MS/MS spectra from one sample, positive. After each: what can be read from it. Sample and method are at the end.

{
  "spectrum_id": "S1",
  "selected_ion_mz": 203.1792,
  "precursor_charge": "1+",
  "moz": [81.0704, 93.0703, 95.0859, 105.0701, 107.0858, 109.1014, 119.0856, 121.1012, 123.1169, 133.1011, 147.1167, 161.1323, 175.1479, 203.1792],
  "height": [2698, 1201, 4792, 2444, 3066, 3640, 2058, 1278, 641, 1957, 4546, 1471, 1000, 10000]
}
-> Composition C15H23+; not identified further. (p = 1.00). Observed at 254 s.
Assigned peaks: 203.1792: precursor; 175.1479: C13H19+ (C2H4 lost); 161.1323: C12H17+ (C3H6 lost); 147.1167: C11H15+ (C4H8 lost); 133.1011: C10H13+ (C5H10 lost); 123.1169: C9H15+ (C6H8 lost); 121.1012: C9H13+ (C6H10 lost); 119.0856: C9H11+ (C6H12 lost); 109.1014: C8H13+ (C7H10 lost); 107.0858: C8H11+ (C7H12 lost); 105.0701: C8H9+ (C7H14 lost); 95.0859: C7H11+ (C8H12 lost); 93.0703: C7H9+ (C8H14 lost); 81.0704: C6H9+ (C9H14 lost)

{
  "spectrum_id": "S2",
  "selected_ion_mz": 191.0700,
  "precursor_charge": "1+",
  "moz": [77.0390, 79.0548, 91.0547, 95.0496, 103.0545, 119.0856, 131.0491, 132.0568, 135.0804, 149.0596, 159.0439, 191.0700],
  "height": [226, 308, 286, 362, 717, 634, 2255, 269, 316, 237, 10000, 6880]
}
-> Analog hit: Sinapyl alcohol | COc1cc(C=CCO)cc(OC)c1O | [M+H-H2O]+ | delta -2.0157 | -H2. (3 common, 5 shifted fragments) That gives C11H11O3+. The link is tentative. Observed at 255 s.
Assigned peaks: 191.0700: precursor; 159.0439: C10H7O2+ (CH4O lost); 149.0596: C9H9O2+ (C2H2O lost); 135.0804: C9H11O+ (C2O2 lost); 131.0491: C9H7O+ (C2H4O2 lost); 119.0856: C9H11+ (C2O3 lost); 103.0545: C8H7+ (C3H4O3 lost); 95.0496: C6H7O+ (C5H4O2 lost); 91.0547: C7H7+ (C4H4O3 lost); 79.0548: C6H7+ (C5H4O3 lost); 77.0390: C6H5+ (C5H6O3 lost)

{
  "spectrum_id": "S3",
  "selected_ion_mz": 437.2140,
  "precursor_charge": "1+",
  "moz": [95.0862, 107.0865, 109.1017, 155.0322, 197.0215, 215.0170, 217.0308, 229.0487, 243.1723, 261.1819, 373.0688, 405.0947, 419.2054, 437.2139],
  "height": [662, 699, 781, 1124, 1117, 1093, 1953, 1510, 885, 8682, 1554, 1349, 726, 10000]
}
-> Likely formula C21H34O8 ([M+Na]+, ion C21H34NaO8+). (p = 0.94). Observed at 256 s.
Assigned peaks: 437.2139: precursor; 419.2054: C21H32NaO7+ (H2O lost); 261.1819: C15H26NaO2+ (C6H8O6 lost); 243.1723: C15H24NaO+ (C6H10O7 lost); 215.0170: C6H8NaO7+; 155.0322: C5H8NaO4+; 109.1017: C8H13+; 107.0865: C8H11+; 95.0862: C7H11+

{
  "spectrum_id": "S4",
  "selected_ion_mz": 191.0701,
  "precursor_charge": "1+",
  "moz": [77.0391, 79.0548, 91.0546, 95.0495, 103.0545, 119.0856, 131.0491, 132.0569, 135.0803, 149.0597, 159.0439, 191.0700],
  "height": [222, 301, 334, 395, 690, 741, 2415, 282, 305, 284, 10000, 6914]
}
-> Level 3: related to the [M+H-H2O]+ ion of Sinapyl alcohol, COc1cc(C=CCO)cc(OC)c1O, with -H2 (-2.0157 Da). 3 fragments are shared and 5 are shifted. Ion formula C11H11O3+. The link is tentative. Observed at 260 s.
Assigned peaks: 191.0700: precursor; 159.0439: C10H7O2+ (CH4O lost); 149.0597: C9H9O2+ (C2H2O lost); 135.0803: C9H11O+ (C2O2 lost); 131.0491: C9H7O+ (C2H4O2 lost); 119.0856: C9H11+ (C2O3 lost); 103.0545: C8H7+ (C3H4O3 lost); 95.0495: C6H7O+ (C5H4O2 lost); 91.0546: C7H7+ (C4H4O3 lost); 79.0548: C6H7+ (C5H4O3 lost); 77.0391: C6H5+ (C5H6O3 lost)

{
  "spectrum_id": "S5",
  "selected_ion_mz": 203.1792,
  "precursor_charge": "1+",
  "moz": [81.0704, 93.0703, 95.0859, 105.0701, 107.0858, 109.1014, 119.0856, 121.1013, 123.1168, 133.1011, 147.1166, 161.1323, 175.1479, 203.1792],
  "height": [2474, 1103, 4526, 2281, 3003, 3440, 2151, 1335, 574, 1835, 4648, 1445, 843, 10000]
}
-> Composition C15H23+; not identified further. (p = 1.00). Observed at 260 s.
Assigned peaks: 203.1792: precursor; 175.1479: C13H19+ (C2H4 lost); 161.1323: C12H17+ (C3H6 lost); 147.1166: C11H15+ (C4H8 lost); 133.1011: C10H13+ (C5H10 lost); 123.1168: C9H15+ (C6H8 lost); 121.1013: C9H13+ (C6H10 lost); 119.0856: C9H11+ (C6H12 lost); 109.1014: C8H13+ (C7H10 lost); 107.0858: C8H11+ (C7H12 lost); 105.0701: C8H9+ (C7H14 lost); 95.0859: C7H11+ (C8H12 lost); 93.0703: C7H9+ (C8H14 lost); 81.0704: C6H9+ (C9H14 lost)

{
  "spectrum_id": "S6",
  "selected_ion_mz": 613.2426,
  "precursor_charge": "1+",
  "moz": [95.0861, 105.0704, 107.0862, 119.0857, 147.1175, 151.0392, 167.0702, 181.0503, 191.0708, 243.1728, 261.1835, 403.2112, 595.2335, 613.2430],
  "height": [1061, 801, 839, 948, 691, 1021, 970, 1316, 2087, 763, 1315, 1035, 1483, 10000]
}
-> Ion C29H34FN6O8+; neutral C29H33FN6O8, RDBE 16; structure open. Observed at 260 s.
Assigned peaks: 613.2430: precursor; 595.2335: C29H32FN6O7+ (H2O lost); 261.1835: C10H22FN6O+; 243.1728: C10H20FN6+; 167.0702: C9H11O3+; 151.0392: C8H7O3+; 119.0857: C9H11+; 95.0861: C7H11+

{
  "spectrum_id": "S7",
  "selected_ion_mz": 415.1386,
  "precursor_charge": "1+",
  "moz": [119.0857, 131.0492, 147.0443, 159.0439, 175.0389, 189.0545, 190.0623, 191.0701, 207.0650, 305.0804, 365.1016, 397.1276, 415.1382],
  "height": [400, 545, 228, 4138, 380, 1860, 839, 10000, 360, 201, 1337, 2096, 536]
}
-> Composition C22H23O8+; not identified further. (p = 1.00). Observed at 256 s.
Assigned peaks: 415.1382: precursor; 397.1276: C22H21O7+ (H2O lost); 365.1016: C21H17O6+ (CH6O2 lost); 191.0701: C11H11O3+; 189.0545: C11H9O3+; 159.0439: C10H7O2+; 131.0492: C9H7O+; 119.0857: C9H11+

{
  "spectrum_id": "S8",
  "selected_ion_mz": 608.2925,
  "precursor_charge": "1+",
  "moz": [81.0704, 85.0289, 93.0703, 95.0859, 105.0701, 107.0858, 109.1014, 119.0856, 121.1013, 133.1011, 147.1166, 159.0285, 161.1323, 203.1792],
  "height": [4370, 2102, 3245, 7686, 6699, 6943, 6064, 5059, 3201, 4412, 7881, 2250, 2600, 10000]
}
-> Likely formula C27H42O14 ([M+NH4]+, ion C27H46NO14+). (p = 0.98). Observed at 256 s.
Assigned peaks: 203.1792: C15H23+; 161.1323: C12H17+; 159.0285: C6H7O5+; 147.1166: C11H15+; 133.1011: C10H13+; 121.1013: C9H13+; 119.0856: C9H11+; 109.1014: C8H13+; 107.0858: C8H11+; 105.0701: C8H9+; 95.0859: C7H11+; 93.0703: C7H9+; 85.0289: C4H5O2+; 81.0704: C6H9+

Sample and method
Source: Stachytarpheta cayennensis
Mass spectrometer: Q Exactive
Material: plant
Method: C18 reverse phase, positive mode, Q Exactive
Latitude and longitude as deposited: 21.59 N, 157.96 W
Extract: methanol-water (4:1)
Title: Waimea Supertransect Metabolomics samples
